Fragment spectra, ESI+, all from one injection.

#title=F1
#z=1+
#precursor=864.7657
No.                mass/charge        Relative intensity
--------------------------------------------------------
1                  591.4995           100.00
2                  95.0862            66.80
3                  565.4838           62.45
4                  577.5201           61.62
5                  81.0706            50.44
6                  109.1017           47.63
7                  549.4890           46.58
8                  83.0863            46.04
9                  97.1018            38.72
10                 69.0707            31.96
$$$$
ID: Tentative composition C53H102NO7+. Observed at 17.3 min. Energy setting: 27.5.
Peaks:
  591.4995: C37H67O5+
  577.5201: C37H69O4+
  565.4838: C35H65O5+
  549.4890: C35H65O4+
  109.1017: C8H13+
  97.1018: C7H13+
  95.0862: C7H11+
  83.0863: C6H11+
  81.0706: C6H9+
  69.0707: C5H9+

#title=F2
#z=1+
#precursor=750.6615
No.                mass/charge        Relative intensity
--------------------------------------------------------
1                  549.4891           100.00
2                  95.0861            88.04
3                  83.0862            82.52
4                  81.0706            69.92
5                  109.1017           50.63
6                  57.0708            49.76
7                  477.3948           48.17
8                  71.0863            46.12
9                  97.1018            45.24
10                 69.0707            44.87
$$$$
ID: triacylglycerol; TG 43:2; C46H84O6; [M+NH4]+. Observed at 17.2 min. Energy setting: 27.5.
Peaks:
  549.4891: C35H65O4+
  477.3948: C30H53O4+
  109.1017: C8H13+
  97.1018: C7H13+
  95.0861: C7H11+
  83.0862: C6H11+
  81.0706: C6H9+
  71.0863: C5H11+
  69.0707: C5H9+
  57.0708: C4H9+

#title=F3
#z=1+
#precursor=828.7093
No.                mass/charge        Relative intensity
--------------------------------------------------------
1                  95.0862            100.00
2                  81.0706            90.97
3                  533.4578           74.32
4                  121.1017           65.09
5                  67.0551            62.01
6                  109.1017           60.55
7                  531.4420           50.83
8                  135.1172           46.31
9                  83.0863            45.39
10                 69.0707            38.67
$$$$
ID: triacylglycerol; TG 49:5; C52H90O6; [M+NH4]+. Sum composition; the individual chains are not resolved. Observed at 17.2 min. Energy setting: 27.5.
Peaks:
  533.4578: C34H61O4+
  531.4420: C34H59O4+
  109.1017: C8H13+
  95.0862: C7H11+
  83.0863: C6H11+
  81.0706: C6H9+
  69.0707: C5H9+
  67.0551: C5H7+

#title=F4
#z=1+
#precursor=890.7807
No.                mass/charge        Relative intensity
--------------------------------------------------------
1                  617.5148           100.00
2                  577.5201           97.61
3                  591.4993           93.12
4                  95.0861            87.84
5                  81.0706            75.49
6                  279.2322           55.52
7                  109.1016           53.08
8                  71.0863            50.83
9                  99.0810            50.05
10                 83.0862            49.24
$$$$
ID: Tentative composition C55H104NO7+. Observed at 17.2 min. Energy setting: 27.5.
Peaks:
  617.5148: C39H69O5+
  591.4993: C37H67O5+
  577.5201: C37H69O4+
  279.2322: C18H31O2+
  109.1016: C8H13+
  99.0810: C6H11O+
  95.0861: C7H11+
  83.0862: C6H11+
  81.0706: C6H9+
  71.0863: C5H11+

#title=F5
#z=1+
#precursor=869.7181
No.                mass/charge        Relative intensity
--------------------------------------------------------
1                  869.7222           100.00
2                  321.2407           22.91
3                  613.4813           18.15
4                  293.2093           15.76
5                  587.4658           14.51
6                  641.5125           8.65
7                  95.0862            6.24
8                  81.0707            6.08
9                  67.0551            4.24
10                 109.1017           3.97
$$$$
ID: Tentative composition C53H98NaO7+. Observed at 17.2 min. Energy setting: 27.5.
Peaks:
  869.7222: C53H98NaO7+ (precursor)
  641.5125: C39H70NaO5+
  613.4813: C37H66NaO5+
  587.4658: C35H64NaO5+
  321.2407: C18H34NaO3+
  293.2093: C16H30NaO3+
  109.1017: C8H13+
  95.0862: C7H11+
  81.0707: C6H9+
  67.0551: C5H7+

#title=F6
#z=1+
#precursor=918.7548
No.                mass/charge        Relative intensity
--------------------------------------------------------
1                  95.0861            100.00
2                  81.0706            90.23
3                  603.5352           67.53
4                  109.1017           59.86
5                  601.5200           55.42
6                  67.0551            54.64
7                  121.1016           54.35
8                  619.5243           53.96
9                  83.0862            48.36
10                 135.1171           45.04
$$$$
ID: Ion formula C59H100NO6+; adduct and structure open. Class: Glycerolipids. Observed at 17.2 min. Energy setting: 27.5.
Peaks:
  601.5200: C39H69O4+
  109.1017: C8H13+
  95.0861: C7H11+
  83.0862: C6H11+
  81.0706: C6H9+
  67.0551: C5H7+

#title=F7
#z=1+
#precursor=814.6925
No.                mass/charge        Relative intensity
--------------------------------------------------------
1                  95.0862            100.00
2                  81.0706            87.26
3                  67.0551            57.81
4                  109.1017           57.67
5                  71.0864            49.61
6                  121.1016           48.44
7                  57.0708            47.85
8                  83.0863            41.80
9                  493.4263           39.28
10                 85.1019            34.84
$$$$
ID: Ion C51H92NO6+, likely [M+NH4]+ of C51H88O6; structure open. Observed at 17.2 min. Energy setting: 27.5.
Peaks:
  493.4263: C31H57O4+
  109.1017: C8H13+
  95.0862: C7H11+
  85.1019: C6H13+
  83.0863: C6H11+
  81.0706: C6H9+
  71.0864: C5H11+
  67.0551: C5H7+
  57.0708: C4H9+

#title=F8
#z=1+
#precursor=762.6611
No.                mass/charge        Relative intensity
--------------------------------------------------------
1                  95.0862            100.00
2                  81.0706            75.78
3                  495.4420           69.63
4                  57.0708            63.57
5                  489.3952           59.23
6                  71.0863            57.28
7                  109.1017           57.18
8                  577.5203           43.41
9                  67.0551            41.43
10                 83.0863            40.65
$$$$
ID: Level 3: TG 44:3 | C47H84O6 | [M+NH4]+. Observed at 17.2 min. Energy setting: 27.5.
Peaks:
  577.5203: C37H69O4+
  495.4420: C31H59O4+
  489.3952: C31H53O4+
  109.1017: C8H13+
  95.0862: C7H11+
  83.0863: C6H11+
  81.0706: C6H9+
  71.0863: C5H11+
  67.0551: C5H7+
  57.0708: C4H9+

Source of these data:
Source: Homo sapiens
Acquired on: Thermo Q Exactive Orbitrap
Study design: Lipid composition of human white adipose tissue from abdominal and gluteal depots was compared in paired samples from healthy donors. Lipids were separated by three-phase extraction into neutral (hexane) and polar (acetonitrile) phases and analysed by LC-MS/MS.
Sample metadata: clinical group: healthy; extract: hexane phase (neutral lipids); material: adipose tissue; extraction phase: HEX; chromatography: Reversed phase; Thermo Accucore C18 (150 x 2.1mm,2.6um)
Title: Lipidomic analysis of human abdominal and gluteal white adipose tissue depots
